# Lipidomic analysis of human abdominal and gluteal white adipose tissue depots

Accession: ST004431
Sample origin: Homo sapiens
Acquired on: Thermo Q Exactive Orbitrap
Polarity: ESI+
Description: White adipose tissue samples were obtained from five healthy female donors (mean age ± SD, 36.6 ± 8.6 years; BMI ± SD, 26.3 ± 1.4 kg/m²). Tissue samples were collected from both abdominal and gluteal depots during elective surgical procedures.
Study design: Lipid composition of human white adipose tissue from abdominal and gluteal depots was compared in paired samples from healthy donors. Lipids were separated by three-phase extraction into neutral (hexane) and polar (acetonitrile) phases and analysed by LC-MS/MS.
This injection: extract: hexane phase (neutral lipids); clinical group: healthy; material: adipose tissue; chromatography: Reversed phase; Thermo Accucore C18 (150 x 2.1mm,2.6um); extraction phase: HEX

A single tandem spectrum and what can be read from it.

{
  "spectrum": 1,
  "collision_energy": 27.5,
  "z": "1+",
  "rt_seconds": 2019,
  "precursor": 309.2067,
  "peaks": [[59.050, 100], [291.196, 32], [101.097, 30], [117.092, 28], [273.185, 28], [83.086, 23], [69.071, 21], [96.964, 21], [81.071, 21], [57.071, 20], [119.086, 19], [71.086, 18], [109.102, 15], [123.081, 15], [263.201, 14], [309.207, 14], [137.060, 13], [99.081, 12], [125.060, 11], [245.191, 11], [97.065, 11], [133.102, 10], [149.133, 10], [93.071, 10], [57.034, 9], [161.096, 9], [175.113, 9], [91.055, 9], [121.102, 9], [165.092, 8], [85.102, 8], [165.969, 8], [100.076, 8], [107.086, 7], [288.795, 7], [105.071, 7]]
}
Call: Composition C18H29O4+; not identified further. Confidence 0.96.
Peaks:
m/z 309.207 precursor
m/z 273.185 C18H25O2+ loss of 2 H2O
m/z 263.201 C17H27O2+ loss of CH2O2
m/z 245.191 C17H25O+ loss of CH2O2 + H2O
m/z 175.113 C12H15O+
m/z 165.092 C10H13O2+
m/z 161.096 C11H13O+
m/z 137.060 C8H9O2+
m/z 133.102 C10H13+
m/z 125.060 C7H9O2+
m/z 123.081 C8H11O+
m/z 119.086 C9H11+
m/z 117.092 C6H13O2+
m/z 109.102 C8H13+
m/z 107.086 C8H11+
m/z 105.071 C8H9+
m/z 101.097 C6H13O+
m/z 99.081 C6H11O+
m/z 97.065 C6H9O+
m/z 93.071 C7H9+
m/z 91.055 C7H7+
m/z 85.102 C6H13+
m/z 83.086 C6H11+
m/z 81.071 C6H9+
m/z 71.086 C5H11+
m/z 69.071 C5H9+
m/z 59.050 C3H7O+
m/z 57.071 C4H9+
m/z 57.034 C3H5O+
